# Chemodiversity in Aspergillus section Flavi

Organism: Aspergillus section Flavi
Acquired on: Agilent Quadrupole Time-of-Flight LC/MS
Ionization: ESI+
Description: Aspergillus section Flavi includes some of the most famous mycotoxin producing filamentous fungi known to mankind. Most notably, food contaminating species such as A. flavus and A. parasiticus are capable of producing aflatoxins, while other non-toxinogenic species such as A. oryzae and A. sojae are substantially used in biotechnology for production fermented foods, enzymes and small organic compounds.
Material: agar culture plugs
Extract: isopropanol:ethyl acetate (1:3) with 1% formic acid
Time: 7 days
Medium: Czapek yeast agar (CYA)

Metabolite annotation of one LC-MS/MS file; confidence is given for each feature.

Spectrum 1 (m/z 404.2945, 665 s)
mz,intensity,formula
404.295,100,C28H38NO+ precursor
386.285,79,C28H36N+ loss of H2O
287.237,90,C20H31O+ loss of C8H7N
269.226,90,C20H29+ loss of C8H9NO
224.143,43,C16H18N+ loss of C12H20O
175.148,34,C13H19+
172.112,45,C12H14N+
147.116,50,C11H15+
144.081,37,C10H10N+
130.065,76,C9H8N+
ID: The ion is C28H38NO+. Estimated probability 1.00.

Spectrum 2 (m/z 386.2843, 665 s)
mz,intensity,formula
168.080,35,C12H10N+
158.099,31,
143.085,52,C11H11+
133.102,28,
130.065,100,C9H8N+
119.085,36,C9H11+
107.085,38,C8H11+
93.070,39,C7H9+
69.070,29,C5H9+
67.053,28,C5H7+
ID: The ion is C28H36N+. This ion alone may not settle the call. Estimated probability 0.96.

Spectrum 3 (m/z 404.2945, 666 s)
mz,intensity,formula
404.295,100,C28H38NO+ precursor
386.284,55,C28H36N+ loss of H2O
287.237,38,C20H31O+ loss of C8H7N
269.227,23,C20H29+ loss of C8H9NO
224.143,6,C16H18N+ loss of C12H20O
172.112,4,C12H14N+
149.132,4,C11H17+
147.116,4,C11H15+
144.080,4,C10H10N+
130.065,6,C9H8N+
ID: Ion C28H38NO+, likely [M+H]+ of C28H37NO; structure open. Class: Prenol lipids. Estimated probability 0.92.
Candidates for C28H37NO [M+H]+, with the chance of each: CC1=CCC(O)C23CC=C(C(C)C)C(c4c[nH]c5ccccc45)C2C(C)CCC13C 0.27 | not listed 0.73

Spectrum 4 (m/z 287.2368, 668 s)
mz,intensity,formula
287.237,100,C20H31O+ precursor
269.227,52,C20H29+ loss of H2O
213.162,17,C16H21+ loss of C4H10O
199.146,31,
187.147,18,C14H19+ loss of C6H12O
173.132,28,C13H17+ loss of C7H14O
171.117,13,C13H15+ loss of C7H16O
149.132,18,C11H17+ loss of C9H14O
147.116,14,C11H15+ loss of C9H16O
119.085,14,C9H11+ loss of C11H20O
ID: The ion is C20H31O+. Estimated probability 1.00.

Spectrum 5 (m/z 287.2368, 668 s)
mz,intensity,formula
171.119,42,
145.101,61,C11H13+ loss of C9H18O
142.078,39,C11H10+•
141.068,45,
133.101,40,C10H13+ loss of C10H18O
131.084,48,
91.054,96,C7H7+ loss of C13H24O
79.054,52,C6H7+
55.054,100,C4H7+
43.053,41,
ID: The ion is C20H31O+. Estimated probability 0.99.

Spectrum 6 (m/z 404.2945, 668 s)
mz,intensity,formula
404.295,100,C28H38NO+ precursor
386.284,49,C28H36N+ loss of H2O
287.237,38,C20H31O+ loss of C8H7N
269.227,23,C20H29+ loss of C8H9NO
224.143,5,C16H18N+ loss of C12H20O
187.148,3,C14H19+
172.111,5,C12H14N+
147.116,6,C11H15+
130.064,6,C9H8N+
95.085,3,C7H11+
ID: The ion is C28H38NO+. Estimated probability 1.00.

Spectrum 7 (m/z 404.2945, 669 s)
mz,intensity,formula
404.294,100,C28H38NO+ precursor
386.285,89,C28H36N+ loss of H2O
287.237,71,C20H31O+ loss of C8H7N
269.227,93,C20H29+ loss of C8H9NO
224.144,39,C16H18N+ loss of C12H20O
187.147,24,C14H19+
175.148,29,C13H19+
172.112,40,C12H14N+
147.116,38,C11H15+
130.065,75,C9H8N+
ID: The ion is C28H38NO+. Estimated probability 1.00.

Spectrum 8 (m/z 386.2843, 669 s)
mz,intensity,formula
158.097,52,C11H12N+
144.080,48,C10H10N+
143.085,49,C11H11+
130.065,100,C9H8N+
121.099,34,
119.085,69,C9H11+
109.102,39,C8H13+
105.069,82,C8H9+
95.085,40,C7H11+
69.070,43,C5H9+
ID: The ion is C28H36N+. This ion alone may not settle the call. Estimated probability 0.93.

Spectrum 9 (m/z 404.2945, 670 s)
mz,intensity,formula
404.295,100,C28H38NO+ precursor
386.284,62,C28H36N+ loss of H2O
287.237,30,C20H31O+ loss of C8H7N
269.226,21,C20H29+ loss of C8H9NO
224.143,12,C16H18N+ loss of C12H20O
175.147,3,C13H19+
172.111,7,C12H14N+
147.116,4,C11H15+
130.064,4,C9H8N+
118.065,4,C8H8N+
ID: The ion is C28H38NO+. Estimated probability 1.00.

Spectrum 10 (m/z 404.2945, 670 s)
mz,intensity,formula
404.294,100,C28H38NO+ precursor
386.285,100,C28H36N+ loss of H2O
287.236,39,C20H31O+ loss of C8H7N
269.226,48,C20H29+ loss of C8H9NO
224.143,75,C16H18N+ loss of C12H20O
172.111,34,C12H14N+
147.116,29,C11H15+
144.080,27,C10H10N+
130.065,30,C9H8N+
95.085,17,C7H11+
ID: The ion is C28H38NO+. Estimated probability 1.00.

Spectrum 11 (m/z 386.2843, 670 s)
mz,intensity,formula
196.111,30,C14H14N+ loss of C14H22
158.096,46,C11H12N+
145.101,41,C11H13+
144.081,29,C10H10N+
143.086,30,C11H11+
130.065,100,C9H8N+
121.100,44,C9H13+
105.069,43,C8H9+
93.070,55,C7H9+
91.054,46,C7H7+
ID: The ion is C28H36N+. This ion alone may not settle the call. Estimated probability 0.96.

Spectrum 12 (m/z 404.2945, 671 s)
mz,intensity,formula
404.295,100,C28H38NO+ precursor
386.285,80,C28H36N+ loss of H2O
287.237,6,C20H31O+ loss of C8H7N
269.226,5,C20H29+ loss of C8H9NO
241.195,4,C18H25+ loss of C10H13NO
224.143,20,C16H18N+ loss of C12H20O
172.112,9,C12H14N+
ID: The ion is C28H38NO+. Class: Prenol lipids. Estimated probability 1.00.

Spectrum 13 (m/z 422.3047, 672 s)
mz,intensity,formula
422.305,100,C28H40NO2+ precursor
404.293,35,C28H38NO+ loss of H2O
386.284,17,C28H36N+ loss of 2 H2O
311.235,4,C22H31O+ loss of C6H9NO
293.226,6,C22H29+ loss of C6H11NO2
285.221,3,C20H29O+ loss of C8H11NO
269.226,5,C20H29+ loss of C8H11NO2
267.211,4,C20H27+ loss of C8H13NO2
121.101,2,C9H13+
118.064,5,C8H8N+
ID: Ion C28H40NO2+, likely [M+H]+ of C28H39NO2; structure open. Estimated probability 0.88.

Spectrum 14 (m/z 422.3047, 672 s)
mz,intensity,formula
422.305,45,C28H40NO2+ precursor
404.294,100,C28H38NO+ loss of H2O
386.285,63,C28H36N+ loss of 2 H2O
269.227,15,C20H29+ loss of C8H11NO2
267.211,20,C20H27+ loss of C8H13NO2
224.143,15,C16H18N+ loss of C12H22O2
187.147,13,C14H19+
173.133,24,C13H17+
149.133,19,C11H17+
95.085,16,C7H11+
ID: The ion is C28H40NO2+. Estimated probability 1.00.

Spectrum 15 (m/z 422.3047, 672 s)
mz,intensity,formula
198.128,41,C14H16N+
171.116,45,C13H15+
131.085,47,C10H11+
130.065,55,C9H8N+
118.065,45,C8H8N+
107.085,63,C8H11+
106.065,100,C7H8N+
105.069,41,C8H9+
95.085,63,C7H11+
69.069,38,C5H9+
ID: The ion is C28H40NO2+. This ion alone may not settle the call. Estimated probability 0.97.

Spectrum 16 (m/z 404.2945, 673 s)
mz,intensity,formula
404.296,100,C28H38NO+ precursor
386.285,86,C28H36N+ loss of H2O
241.195,5,C18H25+ loss of C10H13NO
224.143,19,C16H18N+ loss of C12H20O
172.112,10,C12H14N+
ID: The ion is C28H38NO+. Class: Prenol lipids. Estimated probability 0.99.

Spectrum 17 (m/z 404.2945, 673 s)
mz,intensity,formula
404.295,93,C28H38NO+ precursor
386.285,100,C28H36N+ loss of H2O
264.174,12,C19H22N+ loss of C9H16O
262.159,13,C19H20N+ loss of C9H18O
241.195,15,C18H25+ loss of C10H13NO
224.143,82,C16H18N+ loss of C12H20O
172.112,35,C12H14N+
158.097,11,C11H12N+
144.080,15,C10H10N+
130.065,17,C9H8N+
ID: The ion is C28H38NO+. Class: Prenol lipids. Estimated probability 0.99.

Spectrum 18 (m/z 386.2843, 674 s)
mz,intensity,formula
224.143,51,C16H18N+ loss of C12H18
220.112,62,C16H14N+ loss of C12H22
182.096,40,C13H12N+
158.096,54,C11H12N+
145.101,44,C11H13+
130.065,100,C9H8N+
107.085,66,C8H11+
95.085,55,C7H11+
93.070,68,C7H9+
91.054,53,C7H7+
ID: The ion is C28H36N+. This ion alone may not settle the call. Estimated probability 0.94.

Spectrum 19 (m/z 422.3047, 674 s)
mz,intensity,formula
422.306,31,C28H40NO2+ precursor
404.295,100,C28H38NO+ loss of H2O
386.285,65,C28H36N+ loss of 2 H2O
293.225,18,C22H29+ loss of C6H11NO2
269.226,20,C20H29+ loss of C8H11NO2
267.210,16,C20H27+ loss of C8H13NO2
264.175,23,C19H22N+ loss of C9H18O2
224.143,15,C16H18N+ loss of C12H22O2
149.131,22,C11H17+
130.065,16,C9H8N+
ID: The ion is C28H40NO2+. Estimated probability 1.00.

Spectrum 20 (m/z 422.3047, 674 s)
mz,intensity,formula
222.127,43,C16H16N+
185.132,40,C14H17+
144.080,55,C10H10N+
130.066,99,C9H8N+
107.085,54,C8H11+
106.065,61,C7H8N+
105.069,46,C8H9+
95.085,100,C7H11+
69.069,48,
55.054,43,C4H7+
ID: The ion is C28H40NO2+. This ion alone may not settle the call. Estimated probability 0.96.

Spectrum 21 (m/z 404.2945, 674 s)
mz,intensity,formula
404.296,100,C28H38NO+ precursor
386.285,99,C28H36N+ loss of H2O
269.227,4,C20H29+ loss of C8H9NO
241.195,5,C18H25+ loss of C10H13NO
224.143,24,C16H18N+ loss of C12H20O
172.112,9,C12H14N+
ID: The ion is C28H38NO+. Class: Prenol lipids. Estimated probability 0.99.

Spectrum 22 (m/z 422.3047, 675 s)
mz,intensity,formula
422.304,100,C28H40NO2+ precursor
404.293,93,C28H38NO+ loss of H2O
386.285,99,C28H36N+ loss of 2 H2O
267.211,68,C20H27+ loss of C8H13NO2
224.144,59,C16H18N+ loss of C12H22O2
213.165,44,
173.132,48,C13H17+
171.116,53,C13H15+
106.065,44,C7H8N+
95.085,52,C7H11+
ID: Tentative composition C28H40NO2+. Estimated probability 0.83.

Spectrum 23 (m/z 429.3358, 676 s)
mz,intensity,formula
235.147,37,C18H19+ loss of C10H26O3
195.115,55,
169.100,61,C13H13+
155.087,38,
142.078,37,C11H10+•
133.100,67,C10H13+
81.070,100,C6H9+
69.070,98,C5H9+
43.054,36,C3H7+
43.017,35,
ID: The ion is C28H45O3+. Estimated probability 0.98.

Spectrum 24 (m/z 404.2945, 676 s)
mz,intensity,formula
404.295,100,C28H38NO+ precursor
386.285,97,C28H36N+ loss of H2O
241.195,4,C18H25+ loss of C10H13NO
224.143,25,C16H18N+ loss of C12H20O
172.112,15,C12H14N+
ID: The ion is C28H38NO+. Class: Prenol lipids. Estimated probability 1.00.

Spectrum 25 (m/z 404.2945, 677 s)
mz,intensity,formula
404.295,80,C28H38NO+ precursor
386.285,100,C28H36N+ loss of H2O
262.159,11,C19H20N+ loss of C9H18O
241.195,16,C18H25+ loss of C10H13NO
238.160,10,
224.143,63,C16H18N+ loss of C12H20O
198.128,12,C14H16N+
172.112,24,C12H14N+
158.097,11,C11H12N+
130.065,14,C9H8N+
ID: The ion is C28H38NO+. Class: Prenol lipids. Estimated probability 0.99.

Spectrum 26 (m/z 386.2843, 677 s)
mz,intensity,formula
220.112,54,C16H14N+ loss of C12H22
206.097,50,
183.117,34,C14H15+
144.080,53,C10H10N+
143.085,52,C11H11+
130.065,100,C9H8N+
107.086,38,C8H11+
106.065,34,C7H8N+
105.070,43,C8H9+
93.069,74,C7H9+
ID: The ion is C28H36N+. This ion alone may not settle the call. Estimated probability 0.94.

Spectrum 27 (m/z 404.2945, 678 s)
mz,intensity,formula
404.295,91,C28H38NO+ precursor
386.284,100,C28H36N+ loss of H2O
343.229,13,C25H29N+•
250.158,11,C18H20N+ loss of C10H18O
241.195,19,C18H25+ loss of C10H13NO
224.144,81,C16H18N+ loss of C12H20O
172.112,31,C12H14N+
158.096,12,C11H12N+
144.081,12,C10H10N+
107.087,12,
ID: The ion is C28H38NO+. Class: Prenol lipids. Estimated probability 0.99.

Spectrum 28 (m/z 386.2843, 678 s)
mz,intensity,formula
236.145,30,
221.122,37,
220.114,30,
196.110,33,
168.081,39,
159.116,40,C12H15+
141.071,29,
130.065,100,C9H8N+
107.086,95,C8H11+
105.069,44,C8H9+
ID: The ion is C28H36N+. This ion alone may not settle the call. Estimated probability 0.94.

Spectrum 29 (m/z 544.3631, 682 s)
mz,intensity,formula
173.095,97,C12H13O+
157.101,100,C12H13+
134.045,57,C4H8NO4+
116.034,55,C4H6NO3+
107.084,69,C8H11+
95.084,47,C7H11+
69.069,93,C5H9+
67.054,49,C5H7+
57.070,48,C4H9+
55.054,53,C4H7+
ID: The ion is C32H50NO6+. Estimated probability 0.91.

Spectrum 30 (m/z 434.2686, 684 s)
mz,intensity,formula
434.269,85,C28H36NO3+ precursor
417.263,11,C28H35NO2+•
416.258,11,C28H34NO2+ loss of H2O
388.264,14,C27H34NO+ loss of CH2O2
303.232,7,C20H31O2+ loss of C8H5NO
299.201,7,C20H27O2+ loss of C8H9NO
185.095,7,C13H13O+
182.096,19,C13H12N+
144.080,13,C10H10N+
130.065,100,C9H8N+
ID: The ion is C28H36NO3+. Estimated probability 0.98.

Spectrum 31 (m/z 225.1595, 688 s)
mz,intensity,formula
225.159,95,C12H21N2O2+ precursor
208.157,40,C12H20N2O+•
207.150,37,
196.119,18,C10H16N2O2+•
193.133,100,C11H17N2O+ loss of CH4O
179.154,15,C11H19N2+ loss of CH2O2
179.118,43,C10H15N2O+ loss of C2H6O
166.110,25,C9H14N2O+•
137.071,17,C7H9N2O+ loss of C5H12O
84.959,12,
ID: The ion is C12H21N2O2+. Class: Diazines. Estimated probability 1.00.

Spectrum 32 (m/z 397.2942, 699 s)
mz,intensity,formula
161.131,45,
149.133,67,
147.187,40,
123.080,50,C8H11O+
96.088,47,
95.085,47,C7H11+
83.086,46,C6H11+
81.069,100,C6H9+
67.053,61,
57.033,47,C3H5O+
ID: The ion is C23H41O5+. Estimated probability 0.96.

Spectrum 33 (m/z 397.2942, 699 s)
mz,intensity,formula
121.100,23,C9H13+
119.084,25,
109.101,44,C8H13+
105.070,32,C8H9+
93.068,36,
81.069,39,C6H9+
79.054,45,C6H7+
71.049,24,C4H7O+
67.054,100,C5H7+
55.054,51,C4H7+
ID: The ion is C23H41O5+. Estimated probability 1.00.

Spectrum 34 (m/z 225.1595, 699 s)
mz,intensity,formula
225.160,74,C12H21N2O2+ precursor
193.134,100,C11H17N2O+ loss of CH4O
180.126,12,C10H16N2O+•
179.118,74,C10H15N2O+ loss of C2H6O
166.113,9,
165.104,22,
153.064,11,
151.086,11,C8H11N2O+ loss of C4H10O
137.070,33,C7H9N2O+ loss of C5H12O
110.097,19,
ID: The ion is C12H21N2O2+. Class: Diazines. Estimated probability 1.00.

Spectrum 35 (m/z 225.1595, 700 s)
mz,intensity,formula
225.159,72,C12H21N2O2+ precursor
208.156,47,C12H20N2O+•
207.150,16,
193.132,100,C11H17N2O+ loss of CH4O
182.104,19,C9H14N2O2+•
179.118,62,C10H15N2O+ loss of C2H6O
166.109,21,C9H14N2O+•
165.101,45,C9H13N2O+ loss of C3H8O
137.071,33,C7H9N2O+ loss of C5H12O
68.051,12,
ID: The ion is C12H21N2O2+. Class: Diazines. Estimated probability 1.00.

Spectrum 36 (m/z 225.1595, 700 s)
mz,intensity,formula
193.134,24,C11H17N2O+ loss of CH4O
165.098,18,
164.095,41,C9H12N2O+•
151.086,100,C8H11N2O+ loss of C4H10O
149.071,28,
137.107,22,C8H13N2+ loss of C4H8O2
137.070,79,C7H9N2O+ loss of C5H12O
122.083,26,C7H10N2+•
81.047,19,
68.049,18,C4H6N+ loss of C8H15NO2
ID: The ion is C12H21N2O2+. Estimated probability 0.97.
Candidates for C12H20N2O2 [M+H]+, with the chance of each: Aspergillic acid, CCC(C)c1cnc(CC(C)C)c(=O)n1O 0.25 | Deoxyneo-beta-hydroxyaspergillic acid, CC(C)Cc1ncc(CC(C)(C)O)[nH]c1=O 0.14 | Neoaspergillic acid, CC(C)Cc1ncc(CC(C)C)[n+]([O-])c1O 0.09 | not listed 0.52

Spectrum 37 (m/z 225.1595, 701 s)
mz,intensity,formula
225.160,66,C12H21N2O2+ precursor
208.157,45,C12H20N2O+•
207.150,8,C12H19N2O+ loss of H2O
193.133,100,C11H17N2O+ loss of CH4O
183.113,9,C9H15N2O2+ loss of C3H6
179.118,32,C10H15N2O+ loss of C2H6O
165.103,30,C9H13N2O+ loss of C3H8O
137.071,22,C7H9N2O+ loss of C5H12O
96.080,7,C6H10N+ loss of C6H11NO2
61.038,10,
ID: The ion is C12H21N2O2+. Class: Diazines. Estimated probability 1.00.

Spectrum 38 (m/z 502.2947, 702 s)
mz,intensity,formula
502.295,89,C32H40NO4+ precursor
444.253,16,C29H34NO3+ loss of C3H6O
434.231,13,C27H32NO4+ loss of C5H8
426.244,4,C29H32NO2+ loss of C3H8O2
376.189,7,C24H26NO3+ loss of C8H14O
198.128,100,C14H16N+
130.065,30,C9H8N+
ID: Ion C32H40NO4+, likely [M+H]+ of C32H39NO4; structure open. Class: Naphthopyrans. Estimated probability 0.98.
Candidates for C32H39NO4 [M+H]+, with the chance of each: C=CC(C)(C)c1cccc2[nH]c3c(c12)CC1CCC2(O)C4=CC(=O)C5OC4(CCC2(C)C31C)OC5(C)C 0.17 | beta-Aflatrem, C=CC(C)(C)c1ccc2[nH]c3c(c2c1)CC1CCC2(O)C4=CC(=O)C5OC4(CCC2(C)C31C)OC5(C)C 0.04 | not listed 0.79
